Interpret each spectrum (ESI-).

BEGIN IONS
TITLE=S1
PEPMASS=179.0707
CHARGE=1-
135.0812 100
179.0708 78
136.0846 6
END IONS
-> Ion C10H11O3-, likely [M-H]- of C10H12O3; structure open. RT 8.1 min. Collision energy 35.
Annotated peaks: 135.0812: C9H11O- (loss of CO2); 179.0708: C10H11O3- precursor

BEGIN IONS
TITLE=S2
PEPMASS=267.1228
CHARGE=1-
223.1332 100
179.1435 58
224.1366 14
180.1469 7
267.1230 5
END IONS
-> Ion C14H19O5-, likely [M-H]- of C14H20O5; structure open. RT 8.1 min. Collision energy 35.
Annotated peaks: 179.1435: C12H19O- (loss of C2O4); 223.1332: C13H19O3- (loss of CO2); 267.1230: C14H19O5- precursor
Ranked candidates for C14H20O5 [M-H]-: CCCCCc1oc(CCC(=O)O)c(C(=O)O)c1C (45%); 2-(2-carboxyethyl)-4,5-dipropylfuran-3-carboxylic acid, CCCc1oc(CCC(=O)O)c(C(=O)O)c1CCC (4%); none of these (51%)

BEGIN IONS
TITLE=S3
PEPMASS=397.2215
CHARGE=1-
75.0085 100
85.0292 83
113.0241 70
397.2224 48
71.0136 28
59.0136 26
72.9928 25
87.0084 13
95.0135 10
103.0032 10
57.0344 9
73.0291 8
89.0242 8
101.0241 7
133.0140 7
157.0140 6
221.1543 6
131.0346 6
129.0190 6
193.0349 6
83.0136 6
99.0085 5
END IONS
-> Ion C21H33O7-, likely [M-H]- of C21H34O7; structure open. RT 8.1 min. Collision energy 35.
Annotated peaks: 57.0344: C3H5O-; 59.0136: C2H3O2-; 71.0136: C3H3O2-; 72.9928: C2HO3-; 73.0291: C3H5O2-; 75.0085: C2H3O3-; 83.0136: C4H3O2-; 85.0292: C4H5O2-; 87.0084: C3H3O3-; 89.0242: C3H5O3-; 95.0135: C5H3O2-; 99.0085: C4H3O3-; 101.0241: C4H5O3-; 103.0032: C3H3O4-; 113.0241: C5H5O3-; 129.0190: C5H5O4-; 131.0346: C5H7O4-; 133.0140: C4H5O5-; 157.0140: C6H5O5-; 193.0349: C6H9O7-; 221.1543: C14H21O2- (loss of C7H12O5); 397.2224: C21H33O7- precursor
Ranked candidates for C21H34O7 [M-H]-: CC1=CC(OC2OC(C(=O)O)C(O)C(O)C2O)C2C(C)CCC(C(C)C)C2C1 (9%); CC(C)=CCCC(C)=CCCC(C)=CCOC1OC(C(=O)O)C(O)C(O)C1O (4%); none of these (87%)

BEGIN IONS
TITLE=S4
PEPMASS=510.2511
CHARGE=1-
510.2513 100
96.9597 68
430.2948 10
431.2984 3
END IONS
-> Ion C26H40NO7S-, likely [M-H]- of C26H41NO7S; structure open. Class: Steroids and steroid derivatives. RT 8.1 min. Collision energy 35.
Annotated peaks: 96.9597: HO4S-; 430.2948: C26H40NO4- (loss of SO3); 510.2513: C26H40NO7S- precursor
Ranked candidates for C26H41NO7S [M-H]-: CC(CCC(=O)NCC(=O)O)C1CCC2C3CC=C4CC(OS(=O)(=O)O)CCC4(C)C3CCC12C (49%); none of these (51%)

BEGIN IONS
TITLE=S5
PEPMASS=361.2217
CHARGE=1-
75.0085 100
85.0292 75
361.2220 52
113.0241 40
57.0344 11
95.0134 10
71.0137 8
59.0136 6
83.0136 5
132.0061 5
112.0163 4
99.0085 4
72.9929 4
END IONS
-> Level 3: related to the [M-H]- ion of Androsterone glucuronide, CC12CCC3C(CCC4CC(OC5OC(C(=O)O)C(O)C(O)C5O)CCC43C)C1CCC2=O, with -C7H4O (-104.0262 Da). (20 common, 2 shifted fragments) That gives C18H34O7 ([M-H]-). RT 8.2 min. Collision energy 35.
Annotated peaks: 57.0344: C3H5O-; 59.0136: C2H3O2-; 71.0137: C3H3O2-; 72.9929: C2HO3-; 75.0085: C2H3O3-; 83.0136: C4H3O2-; 85.0292: C4H5O2-; 95.0134: C5H3O2-; 99.0085: C4H3O3-; 113.0241: C5H5O3-; 361.2220: C18H33O7- precursor

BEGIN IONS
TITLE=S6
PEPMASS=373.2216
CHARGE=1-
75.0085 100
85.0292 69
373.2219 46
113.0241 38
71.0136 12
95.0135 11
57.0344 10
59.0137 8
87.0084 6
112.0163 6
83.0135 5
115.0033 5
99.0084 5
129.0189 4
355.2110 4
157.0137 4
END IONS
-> Ion C19H33O7-, likely [M-H]- of C19H34O7; structure open. RT 8.3 min. Collision energy 35.
Annotated peaks: 57.0344: C3H5O-; 59.0137: C2H3O2-; 71.0136: C3H3O2-; 75.0085: C2H3O3-; 83.0135: C4H3O2-; 85.0292: C4H5O2-; 87.0084: C3H3O3-; 95.0135: C5H3O2-; 99.0084: C4H3O3-; 113.0241: C5H5O3-; 115.0033: C4H3O4-; 129.0189: C5H5O4-; 157.0137: C6H5O5-; 355.2110: C19H31O6- (loss of H2O); 373.2219: C19H33O7- precursor

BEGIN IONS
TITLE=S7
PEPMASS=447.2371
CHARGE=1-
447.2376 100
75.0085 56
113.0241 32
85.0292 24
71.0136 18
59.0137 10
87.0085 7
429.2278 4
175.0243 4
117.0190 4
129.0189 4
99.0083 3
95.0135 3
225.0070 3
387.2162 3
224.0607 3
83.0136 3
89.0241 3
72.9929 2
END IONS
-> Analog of Androsterone glucuronide (CC12CCC3C(CCC4CC(OC5OC(C(=O)O)C(O)C(O)C5O)CCC43C)C1CCC2=O); mass difference -18.0106, -H2O. 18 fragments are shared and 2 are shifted. That gives C25H35O7-. Probably water lost: an anhydro form, or an in-source dehydration ion of the same compound; the site is not known. The link is tentative. RT 8.4 min. Collision energy 35.
Annotated peaks: 59.0137: C2H3O2-; 71.0136: C3H3O2-; 72.9929: C2HO3-; 75.0085: C2H3O3-; 83.0136: C4H3O2-; 85.0292: C4H5O2-; 87.0085: C3H3O3-; 89.0241: C3H5O3-; 95.0135: C5H3O2-; 99.0083: C4H3O3-; 113.0241: C5H5O3-; 117.0190: C4H5O4-; 129.0189: C5H5O4-; 175.0243: C6H7O6-; 387.2162: C23H31O5- (loss of C2H4O2); 429.2278: C25H33O6- (loss of H2O); 447.2376: C25H35O7- precursor

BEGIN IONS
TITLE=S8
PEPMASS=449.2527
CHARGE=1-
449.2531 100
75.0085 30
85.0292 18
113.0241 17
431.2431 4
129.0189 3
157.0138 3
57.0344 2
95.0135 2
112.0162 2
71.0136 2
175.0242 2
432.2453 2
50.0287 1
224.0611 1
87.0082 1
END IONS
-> Composition C25H37O7-; not identified further. RT 8.6 min. Collision energy 35.
Annotated peaks: 57.0344: C3H5O-; 71.0136: C3H3O2-; 75.0085: C2H3O3-; 85.0292: C4H5O2-; 87.0082: C3H3O3-; 95.0135: C5H3O2-; 113.0241: C5H5O3-; 129.0189: C5H5O4-; 157.0138: C6H5O5-; 175.0242: C6H7O6-; 431.2431: C25H35O6- (loss of H2O); 449.2531: C25H37O7- precursor

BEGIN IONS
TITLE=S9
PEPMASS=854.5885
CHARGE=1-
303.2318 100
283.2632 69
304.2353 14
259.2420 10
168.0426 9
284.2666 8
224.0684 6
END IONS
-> Lipid PC 38:4 (C46H84NO8P, [M+HCOO]-); chains and positions are not fixed. RT 9.3 min. Collision energy 35.
Annotated peaks: 168.0426: C4H11NO4P-; 224.0684: C7H15NO5P-; 259.2420: C19H31-; 283.2632: C18H35O2-; 303.2318: C20H31O2-

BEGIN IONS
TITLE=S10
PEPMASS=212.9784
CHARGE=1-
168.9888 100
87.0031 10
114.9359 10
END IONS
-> Best structure, with high confidence: PFBA, O=C(O)C(F)(F)C(F)(F)C(F)(F)F (C4HF7O2, [M-H]-). Class: Alkyl halides. RT 11.5 min. Collision energy 35.
Annotated peaks: 168.9888: C3F7- (loss of CO2)
Ranked candidates for C4HF7O2 [M-H]-: PFBA, O=C(O)C(F)(F)C(F)(F)C(F)(F)F (99%); none of these (1%)

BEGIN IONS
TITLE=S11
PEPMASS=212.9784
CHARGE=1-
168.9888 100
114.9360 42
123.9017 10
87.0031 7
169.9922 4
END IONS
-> Best structure, with high confidence: PFBA, O=C(O)C(F)(F)C(F)(F)C(F)(F)F (C4HF7O2, [M-H]-). Class: Alkyl halides. RT 12.1 min. Collision energy 35.
Annotated peaks: 168.9888: C3F7- (loss of CO2)
Ranked candidates for C4HF7O2 [M-H]-: PFBA, O=C(O)C(F)(F)C(F)(F)C(F)(F)F (99%); none of these (1%)

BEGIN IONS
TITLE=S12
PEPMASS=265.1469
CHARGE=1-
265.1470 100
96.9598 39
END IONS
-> Dodecyl sulfate, CCCCCCCCCCCCOS(=O)(=O)O or a close isomer (C12H26O4S, [M-H]-). Class: Organic sulfuric acids and derivatives. RT 13.4 min. Collision energy 35.
Annotated peaks: 96.9598: HO4S- (loss of C12H24); 265.1470: C12H25O4S- precursor
Ranked candidates for C12H26O4S [M-H]-: Dodecyl sulfate, CCCCCCCCCCCCOS(=O)(=O)O (91%); none of these (9%)

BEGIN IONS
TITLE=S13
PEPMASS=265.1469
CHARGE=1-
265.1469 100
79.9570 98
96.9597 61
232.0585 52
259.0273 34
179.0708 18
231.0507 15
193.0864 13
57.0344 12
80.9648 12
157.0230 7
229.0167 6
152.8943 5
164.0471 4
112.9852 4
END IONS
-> Ion C12H25O4S-, likely [M-H]- of C12H26O4S; structure open. RT 14.1 min. Collision energy 35.
Annotated peaks: 57.0344: C3H5O-; 80.9648: HO3S- (loss of C12H24O); 96.9597: HO4S- (loss of C12H24); 265.1469: C12H25O4S- precursor
Ranked candidates for C12H26O4S [M-H]-: Dodecyl sulfate, CCCCCCCCCCCCOS(=O)(=O)O (10%); none of these (90%)

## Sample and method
Instrument: Thermo Orbitrap Exploris 480
Sample metadata: run type: pooled QC; chromatography: Reversed phase; ACQUITY UPLC HSS C18 (100 x 2.1mm,1.8um); sample source: Solvent Mixture; material: Urine
Project: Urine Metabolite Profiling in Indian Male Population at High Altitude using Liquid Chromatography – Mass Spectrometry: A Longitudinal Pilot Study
